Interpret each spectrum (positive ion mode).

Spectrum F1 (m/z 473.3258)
95.0854=0.106 <C7H11+>; 111.0804=0.092 <C7H11O+>; 119.0853=0.094 <C9H11+>; 133.0999=0.134; 149.1330=0.109 <C11H17+>; 157.1012=0.085 <C12H13+>; 159.1175=0.112 <C12H15+>; 161.1297=0.108; 177.1649=0.474 <C13H21+>; 178.1674=0.119; 187.1521=0.197; 191.1437=0.134 <C13H19O+>; 199.1492=0.131 <C15H19+>; 201.1644=0.088 <C15H21+>; 233.1542=0.089 <C15H21O2+>; 307.2369=0.103; 409.3088=0.253 <C28H41O2+ loss of CH2O2 + H2O>; 427.3198=0.259 <C28H43O3+ loss of CH2O2>; 428.3328=0.096; 437.3007=0.256; 438.3070=0.104; 453.3337=0.214; 454.3364=0.095; 455.3184=1.000 <C29H43O4+ loss of H2O>; 456.3185=0.190; 457.3314=0.110; 471.3477=0.330; 473.3274=0.881 <precursor>
Assignment: Composition C29H45O5+; not identified further. RT 6.0 min.

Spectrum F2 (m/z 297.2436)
81.0681=0.151; 83.0839=0.051; 93.0680=0.078; 95.0845=0.219; 97.0998=0.049; 107.0862=0.071 <C8H11+>; 109.1007=0.199 <C8H13+>; 121.0990=0.044; 123.1162=0.172 <C9H15+>; 133.0997=0.050; 135.1158=0.091; 137.1315=0.114; 147.1166=0.049 <C11H15+>; 149.1336=0.049 <C11H17+>; 151.1141=0.046; 161.1319=0.085 <C12H17+>; 165.1262=0.052; 173.1326=0.056; 177.1636=0.059 <C13H21+>; 179.1451=0.044; 209.1551=0.046 <C13H21O2+ loss of C5H12O>; 223.1699=0.056 <C14H23O2+ loss of C4H10O>; 243.2130=0.108; 261.2227=0.206 <C18H29O+ loss of 2 H2O>; 262.2290=0.052; 279.2331=1.000 <C18H31O2+ loss of H2O>; 280.2372=0.262; 297.2434=0.644 <precursor>
Assignment: Composition C18H33O3+; not identified further. May be an in-source fragment. RT 6.1 min.

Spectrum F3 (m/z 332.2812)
81.0682=0.246; 95.0848=0.221 <C7H11+>; 107.0837=0.094; 109.1018=0.257 <C8H13+>; 121.1030=0.071; 123.1173=0.164 <C9H15+>; 133.1009=0.071 <C10H13+>; 135.1174=0.071 <C10H15+>; 137.1331=0.106 <C10H17+>; 145.1034=0.062; 147.1189=0.054; 149.1332=0.046 <C11H17+>; 151.1474=0.058 <C11H19+>; 155.1077=0.094 <C9H15O2+>; 159.1401=0.065; 161.1332=0.044 <C12H17+>; 165.1264=0.055; 173.1181=0.109 <C9H17O3+>; 179.1426=0.063 <C12H19O+>; 197.1530=0.051; 223.1737=0.064; 243.2115=0.121 <C18H27+ loss of H11NO4>; 261.2220=0.195 <C18H29O+ loss of H9NO3>; 262.2260=0.083; 279.2323=1.000 <C18H31O2+ loss of 2 H2O + NH3>; 280.2368=0.274; 297.2435=0.452 <C18H33O3+ loss of H2O + NH3>; 298.2455=0.122
Assignment: C18H38NO4+; most likely C18H34O4 as [M+NH4]+. No structure assigned. RT 6.1 min.

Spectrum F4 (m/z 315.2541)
81.0685=0.191; 83.0843=0.053; 95.0846=0.228; 97.1002=0.053; 107.0854=0.043 <C8H11+>; 109.1003=0.187; 121.1006=0.070 <C9H13+>; 123.1165=0.182 <C9H15+>; 135.1174=0.067 <C10H15+>; 137.1329=0.087 <C10H17+>; 147.1180=0.050 <C11H15+>; 151.1485=0.045 <C11H19+>; 155.1070=0.094 <C9H15O2+>; 161.1332=0.067 <C12H17+>; 165.1269=0.055 <C11H17O+>; 173.1186=0.113; 179.1422=0.078; 223.1696=0.058; 243.2117=0.074 <C18H27+ loss of H8O4>; 261.2224=0.258 <C18H29O+ loss of 3 H2O>; 262.2255=0.058; 279.2326=1.000 <C18H31O2+ loss of 2 H2O>; 280.2366=0.229; 297.2435=0.343 <C18H33O3+ loss of H2O>; 298.2470=0.073; 315.2531=0.056 <precursor>
Assignment: Composition C18H35O4+; not identified further. May be an in-source fragment. RT 6.1 min.

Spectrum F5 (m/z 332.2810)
81.0678=0.243; 83.0846=0.052; 91.0551=0.045 <C7H7+>; 95.0839=0.255; 97.1009=0.059 <C7H13+>; 109.1004=0.337 <C8H13+>; 121.1012=0.089 <C9H13+>; 123.1165=0.129 <C9H15+>; 127.0780=0.048; 133.1038=0.059; 135.1161=0.123 <C10H15+>; 137.1317=0.135; 141.1273=0.046 <C9H17O+>; 149.1324=0.046 <C11H17+>; 151.1476=0.064 <C11H19+>; 155.1092=0.068; 161.1333=0.072 <C12H17+>; 165.1268=0.066 <C11H17O+>; 173.1194=0.151; 179.1437=0.079 <C12H19O+>; 243.2151=0.074; 261.2219=0.291 <C18H29O+ loss of H9NO3>; 262.2221=0.055; 279.2336=1.000 <C18H31O2+ loss of 2 H2O + NH3>; 280.2353=0.266; 297.2436=0.553 <C18H33O3+ loss of H2O + NH3>; 298.2487=0.105; 315.2548=0.084 <C18H35O4+ loss of NH3>
Assignment: C18H38NO4+; most likely C18H34O4 as [M+NH4]+. No structure assigned. RT 6.1 min.

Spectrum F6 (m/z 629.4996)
95.0852=0.159 <C7H11+>; 109.1012=0.067 <C8H13+>; 121.1009=0.080 <C9H13+>; 123.1186=0.069; 133.1014=0.062 <C10H13+>; 135.1149=0.046; 137.1320=0.051 <C10H17+>; 147.1168=0.042 <C11H15+>; 173.1315=0.041; 179.1455=0.057; 243.2151=0.088; 261.2229=0.240 <C18H29O+>; 262.2244=0.043; 279.2324=1.000 <C18H31O2+>; 280.2359=0.229; 297.2448=0.858; 298.2461=0.130; 315.2538=0.405 <C18H35O4+>; 316.2530=0.060; 575.2900=0.063; 593.4816=0.075 <C36H65O6+ loss of 2 H2O>; 594.4830=0.045; 603.2806=0.108; 611.4886=0.958 <C36H67O7+ loss of H2O>; 612.4894=0.261; 613.5002=0.077; 629.4952=0.179 <precursor>
Assignment: Composition C36H69O8+; not identified further. RT 6.1 min.

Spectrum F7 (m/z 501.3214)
119.0826=0.086; 149.0954=0.098 <C10H13O+>; 159.1164=0.068 <C12H15+>; 161.1320=0.053 <C12H17+>; 175.1482=0.149 <C13H19+>; 185.1322=0.169 <C14H17+>; 187.1493=0.122 <C14H19+>; 189.1642=0.049 <C14H21+>; 199.1479=0.062 <C15H19+>; 221.1520=0.103; 235.1753=0.054; 355.2333=0.071; 419.2946=0.175 <C29H39O2+ loss of CH6O4>; 437.3056=0.190 <C29H41O3+ loss of CH2O2 + H2O>; 438.3061=0.051; 447.2944=0.093; 455.3149=0.348 <C29H43O4+ loss of CH2O2>; 456.3163=0.084; 465.3012=0.228 <C30H41O4+ loss of 2 H2O>; 466.3042=0.095; 467.3157=0.096; 483.3118=1.000 <C30H43O5+ loss of H2O>; 484.3101=0.229; 485.3289=0.136; 486.3242=0.064; 499.2973=0.063; 499.3224=0.064; 501.3199=0.733 <precursor>
Assignment: Composition C30H45O6+; not identified further. RT 6.2 min.

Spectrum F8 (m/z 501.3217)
119.0847=0.115; 133.1002=0.108; 135.1242=0.083; 145.1022=0.080 <C11H13+>; 159.1169=0.181 <C12H15+>; 161.1346=0.128; 185.1306=0.100; 189.1289=0.100; 201.1301=0.085; 203.1475=0.181; 221.1593=0.080; 227.1456=0.079; 229.1618=0.092; 231.1431=0.141; 233.1549=0.104 <C15H21O2+>; 247.1687=0.112 <C16H23O2+>; 355.2390=0.094; 419.2921=0.076; 421.3145=0.145; 437.2986=0.102; 439.3061=0.107; 455.3168=0.314 <C29H43O4+ loss of CH2O2>; 465.2994=0.277 <C30H41O4+ loss of 2 H2O>; 467.3158=0.178; 483.3110=1.000 <C30H43O5+ loss of H2O>; 484.3091=0.280; 485.3240=0.198; 501.3209=0.781 <precursor>
Assignment: Composition C30H45O6+; not identified further. RT 6.2 min.

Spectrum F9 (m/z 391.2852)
109.0998=0.044; 131.0861=0.067; 145.1015=0.145 <C11H13+>; 147.1153=0.047; 149.1322=0.060 <C11H17+>; 159.1219=0.045; 161.1319=0.093 <C12H17+>; 163.1498=0.043; 173.1307=0.047; 185.1357=0.079; 199.1456=0.045; 201.1635=0.117 <C15H21+>; 213.1603=0.080; 215.1799=0.076 <C16H23+>; 245.1519=0.063; 261.1875=0.041; 309.2591=0.568 <C23H33+ loss of CH6O4>; 310.2615=0.094; 337.2501=0.244; 353.1990=0.041; 355.2238=0.056; 355.2639=0.647 <C24H35O2+ loss of 2 H2O>; 356.2714=0.099; 373.2738=1.000 <C24H37O3+ loss of H2O>; 374.2753=0.135; 391.2830=0.264 <precursor>
Assignment: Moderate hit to 12-Ketolithocholic acid, CC(CCC(=O)O)C1CCC2C3CCC4CC(O)CCC4(C)C3CC(=O)C12C; C24H38O4 as [M+H]+. The formula is firmer than the structure. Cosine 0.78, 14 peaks. RT 6.2 min.

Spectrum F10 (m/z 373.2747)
145.1013=0.234 <C11H13+>; 147.1179=0.144 <C11H15+>; 149.1325=0.078 <C11H17+>; 161.1315=0.122; 175.1218=0.116; 199.1490=0.238 <C15H19+>; 200.1408=0.074; 213.1661=0.084; 215.1800=0.234 <C16H23+>; 225.1650=0.080 <C17H21+>; 227.1781=0.186; 244.1873=0.074; 245.1530=0.118 <C16H21O2+>; 247.1742=0.108; 309.2593=0.638 <C23H33+ loss of CH2O2 + H2O>; 310.2695=0.118; 335.1986=0.150; 336.1913=0.174; 337.2523=0.384 <C24H33O+ loss of 2 H2O>; 353.1992=0.384; 354.2032=0.178; 355.2634=1.000 <C24H35O2+ loss of H2O>; 356.2663=0.262; 357.2736=0.534; 358.2814=0.142; 363.1919=0.080; 371.2108=0.188; 373.2733=0.686 <precursor>
Assignment: Composition C24H37O3+; not identified further. Class: Steroids and steroid derivatives. RT 6.2 min.

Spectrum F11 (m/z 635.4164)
86.0936=0.102; 109.0916=0.080; 121.0664=0.072; 141.0182=0.307 <C6H5O4+>; 142.0220=0.080; 151.1490=0.074 <C11H19+>; 159.0289=0.200 <C6H7O5+>; 177.0375=0.092; 187.1504=0.170; 193.1553=0.074; 201.1659=0.255; 203.0469=0.080; 203.1778=0.132; 263.1266=0.096; 324.1487=0.080; 383.3242=0.120; 405.3591=0.152 <C23H49O5+>; 423.3617=0.497 <C30H47O+>; 424.3701=0.142 <C30H48O+•>; 441.3743=1.000 <C30H49O2+>; 442.3781=0.315; 465.2154=0.074; 550.4807=0.080; 589.3065=0.082; 598.3368=0.074; 599.3971=0.178 <C36H55O7+ loss of 2 H2O>; 600.3901=0.074; 617.4404=0.090
Assignment: Composition C36H59O9+; not identified further. RT 6.4 min.

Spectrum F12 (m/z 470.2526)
88.0386=0.057 <C3H6NO2+>; 89.0441=0.046; 106.0485=0.206; 146.9414=0.054; 155.0122=0.141; 159.1179=0.044 <C12H15+>; 173.0225=0.096; 184.0721=0.260; 217.1575=0.040; 251.1539=0.054; 263.1635=0.041; 285.1917=0.061; 285.2436=1.000 <C17H33O3+>; 286.2469=0.219; 298.2404=0.050; 299.1029=0.080; 299.2581=0.096 <C18H35O3+>; 318.6562=0.041; 365.2108=0.153 <C17H34O6P+>; 432.2906=0.071; 435.2749=0.044; 452.2340=0.147; 453.1961=0.045; 453.2519=0.057; 455.3195=0.067; 468.3051=0.201; 468.3573=0.067; 470.2549=0.307 <precursor>
Assignment: Composition C20H41NO9P+; not identified further. RT 6.5 min.

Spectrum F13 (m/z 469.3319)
95.0862=0.164 <C7H11+>; 109.1009=0.090 <C8H13+>; 133.0999=0.127; 135.1172=0.096 <C10H15+>; 145.1011=0.098 <C11H13+>; 145.1261=0.087; 171.1154=0.116; 173.0192=0.109; 173.1330=0.177 <C13H17+>; 175.1484=0.175 <C13H19+>; 184.0728=0.201 <C9H12O4+•>; 187.1494=0.266 <C14H19+>; 189.1587=0.103; 221.1886=0.122; 257.1551=0.089 <C17H21O2+>; 261.1513=0.114; 285.2413=0.788 <C17H33O3+>; 298.2368=0.100; 299.2505=0.192; 411.2887=0.092 <C27H39O3+ loss of C3H6O>; 421.3042=0.129; 439.3253=0.138; 451.3193=0.220 <C30H43O3+ loss of H2O>; 452.2393=0.157; 452.3333=0.090; 453.3337=0.135; 454.3384=0.138; 469.3334=1.000 <precursor>
Assignment: Composition C30H45O4+; not identified further. RT 6.5 min.
Chance of each structure: Quillaic acid, CC1(C)CCC2(C(=O)O)C(O)CC3(C)C(=CCC4C5(C)CCC(O)C(C)(C=O)C5CCC43C)C2C1 as [M+H-H2O]+, p=0.05 | Kadsuracoccinic acid a, C=C(C)C1CCC2C(=CCC3(C)C(=C(C)CCC=C(C)C(=O)O)CCC23C)C1(C)CCC(=O)O as [M+H]+, p=0.04 | Glabrolide, CC12CC(OC1=O)C1(C)CCC3(C)C(=CC(=O)C4C5(C)CCC(O)C(C)(C)C5CCC43C)C1C2 as [M+H]+, p=0.04 | not listed, p=0.87

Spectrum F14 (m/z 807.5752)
357.2791=0.119 <C24H37O2+>; 358.2817=0.065; 413.2663=0.267 <C24H38NaO4+>; 414.2698=0.070; 415.2814=1.000 <C24H40NaO4+>; 416.2858=0.237; 431.2467=0.044; 433.2911=0.154; 449.2587=0.055; 608.4213=0.124; 608.9232=0.113; 609.4214=0.062; 807.5759=0.159 <precursor>
Assignment: Composition C48H80NaO8+; not identified further. Class: Steroids and steroid derivatives. RT 6.7 min.

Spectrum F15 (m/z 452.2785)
91.0547=0.070 <C7H7+>; 93.0700=0.106 <C7H9+>; 95.0874=0.060; 109.1004=0.121 <C8H13+>; 122.1026=0.072; 183.1031=0.062; 184.0697=0.060; 187.1518=0.059; 195.1438=0.059; 216.0759=0.138; 229.1134=0.083; 280.2587=0.074; 285.3444=0.062; 289.2147=0.112; 311.2586=1.000 <C19H35O3+>; 312.2611=0.208; 325.2198=0.057; 357.2771=0.189; 361.7488=0.059; 388.2494=0.057; 415.2738=0.140; 432.3326=0.070; 434.2679=0.202 <C21H41NO6P+ loss of H2O>; 450.2512=0.089; 450.3280=0.079; 450.3843=0.057; 450.6704=0.064; 452.2762=0.820 <precursor>
Assignment: Composition C21H43NO7P+; not identified further. RT 6.9 min.

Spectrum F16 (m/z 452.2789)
81.0674=0.094; 93.0674=0.160; 95.0879=0.269; 119.0857=0.085 <C9H11+>; 171.1147=0.103; 174.1420=0.094; 216.0595=0.085; 219.1687=0.127; 225.1725=0.109; 237.2233=0.103; 271.1983=0.082; 283.2083=0.082; 289.2185=0.184; 290.2155=0.151; 295.2079=0.097; 300.2782=0.091; 311.2600=1.000 <C19H35O3+>; 312.2596=0.254; 323.1980=0.106 <C15H32O5P+>; 354.1394=0.121; 355.2379=0.088; 362.3179=0.085; 378.3234=0.094; 408.3253=0.088; 434.2689=0.187 <C21H41NO6P+ loss of H2O>; 437.3442=0.118; 450.2921=0.103; 452.2809=0.710 <precursor>
Assignment: Lipid: LPE 16:1 (C21H42NO7P, [M+H]+). RT 6.9 min.

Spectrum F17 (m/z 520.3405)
104.1064=0.141 <C5H14NO+>; 124.9993=0.047 <C2H6O4P+>; 184.0741=0.491 <C5H15NO4P+>; 185.0754=0.024; 502.3296=0.035 <C26H49NO6P+ loss of H2O>; 520.3398=1.000 <precursor>
Assignment: LPC 18:2, C26H50NO7P, [M+H]+; lysophosphatidylcholine by its class-specific fragments. Double-bond position and branching are not determined. RT 7.2 min.

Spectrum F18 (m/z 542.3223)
86.0958=0.078 <C5H12N+>; 104.1073=0.638 <C5H14NO+>; 105.1140=0.063; 123.0401=0.047; 124.9998=0.042; 146.9829=0.087 <C2H5NaO4P+>; 184.0739=0.854; 337.2010=0.042; 337.2782=0.063; 418.1225=0.038; 473.2068=0.042; 483.2472=0.588 <C23H41NaO7P+ loss of C3H9N>; 484.2522=0.277; 498.3547=0.063; 507.4954=0.047; 526.3257=0.066; 539.3234=0.101; 539.3810=0.052; 539.8167=0.097; 540.3210=0.057; 540.3571=0.052; 542.3217=1.000 <precursor>
Assignment: Composition C26H50NNaO7P+; not identified further. Class: Glycerophospholipids. RT 7.3 min.

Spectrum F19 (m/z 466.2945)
83.0820=0.062; 97.1008=0.053 <C7H13+>; 98.9832=0.068; 121.1019=0.057 <C9H13+>; 157.1106=0.051; 173.1250=0.057; 182.8805=0.062; 190.9079=0.055; 202.1137=0.074; 232.1786=0.051; 265.7669=0.059; 269.2695=0.077; 284.1952=0.051; 294.2816=0.074; 307.2733=0.057; 314.2365=0.061; 320.1653=0.057; 325.2762=0.831; 326.2738=0.325; 361.7798=0.059; 383.1303=0.051; 405.2413=0.088 <C20H38O6P+ loss of C2H7NO>; 436.7958=0.051; 437.7506=0.053; 446.3219=0.059; 448.2893=0.171; 455.1261=0.051; 466.2947=1.000 <precursor>
Assignment: LPE 17:1, C22H44NO7P, [M+H]+; lysophosphatidylethanolamine by its class-specific fragments. The chain is known only by its carbons and double bonds. RT 7.3 min.

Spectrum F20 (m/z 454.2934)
135.1164=0.057 <C10H15+>; 263.2023=0.046; 313.2755=1.000 <C19H37O3+>; 314.2798=0.179; 439.3574=0.062; 454.2910=0.079 <precursor>
Assignment: lysophosphatidylethanolamine; LPE 16:0; C21H44NO7P; [M+H]+. RT 7.3 min.

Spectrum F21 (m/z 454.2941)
95.0840=0.052; 123.1152=0.066; 133.0998=0.086; 135.1161=0.078 <C10H15+>; 149.1370=0.057; 175.1520=0.065; 203.1799=0.056 <C15H23+>; 215.1814=0.055; 219.1759=0.061 <C15H23O+>; 233.1903=0.049 <C16H25O+>; 245.1918=0.053 <C17H25O+>; 263.2032=0.055; 282.2794=0.043 <C18H36NO+>; 313.2752=1.000 <C19H37O3+>; 314.2780=0.151; 421.3477=0.089; 439.3575=0.129; 454.2918=0.143 <precursor>
Assignment: Fragments are those of a lysophosphatidylethanolamine. Mass fits LPE 16:0, C21H44NO7P, as [M+H]+. Branching and the place of the chain on the backbone are not determined. RT 7.3 min.

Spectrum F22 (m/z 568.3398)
86.0967=0.055 <C5H12N+>; 98.9846=0.084 <H4O4P+>; 104.1069=0.265 <C5H14NO+>; 121.0976=0.078; 124.9980=0.058; 152.1079=0.073 <C9H14NO+>; 157.0534=0.058; 184.0166=0.062 <C7H7NO3P+>; 184.0741=0.904 <C5H15NO4P+>; 239.2383=0.055 <C16H31O+>; 257.2501=0.056; 259.2091=0.064; 267.1685=0.055; 313.2772=0.582 <C22H35N+•>; 409.2567=0.067; 449.2957=0.065; 485.8066=0.055; 508.2475=0.073; 520.3455=0.064; 527.3213=0.062; 537.2873=0.085; 555.2904=0.104; 555.3724=0.055; 563.2772=0.058; 566.2713=0.085; 566.3096=0.138; 566.4026=0.082; 568.3432=1.000 <precursor>
Assignment: LPC 22:6, C30H50NO7P, [M+H]+; lysophosphatidylcholine by its class-specific fragments. Double-bond position and branching are not determined. RT 7.3 min.

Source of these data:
Organism: Mus musculus
Instrument: maXis
Strain: C57Bl/6
Antibiotics: none
Extract: ethanol-water (9:1)
Treatment: normal chow diet
Method: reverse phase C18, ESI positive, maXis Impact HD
Genotype: Cd8a knockout
Material: feces
Health: NASH, CD8KO
Time: 6 months
Data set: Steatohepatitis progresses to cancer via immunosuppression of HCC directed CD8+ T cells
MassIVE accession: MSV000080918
